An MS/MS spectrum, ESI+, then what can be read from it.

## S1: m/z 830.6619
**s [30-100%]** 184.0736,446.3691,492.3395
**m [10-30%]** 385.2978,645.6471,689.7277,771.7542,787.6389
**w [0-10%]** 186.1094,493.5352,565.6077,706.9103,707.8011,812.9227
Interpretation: Lipid: PC 39:1 (C47H92NO8P, [M+H]+). Only the total of carbons and double bonds is known. Retention time: 61.5 min.
Annotated peaks: 184.0736: C5H15NO4P+ | 385.2978: C25H39NO2+• | 493.5352: C34H69O+

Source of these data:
Sample origin: Homo sapiens
Instrument: LTQ Orbitrap Velos
Preparation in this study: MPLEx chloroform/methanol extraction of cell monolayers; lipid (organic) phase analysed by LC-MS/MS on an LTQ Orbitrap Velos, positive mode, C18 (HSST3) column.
Sample: extract: MPLEx chloroform/methanol, organic phase (lipids); material: cultured lung cells, lipid extract; treatment: pandemic H1N1 influenza virus (Cal04); time: 7 h; method: lipidomics LC-MS/MS, positive mode, C18 column, LTQ Orbitrap Velos; strain: Calu-3
Study: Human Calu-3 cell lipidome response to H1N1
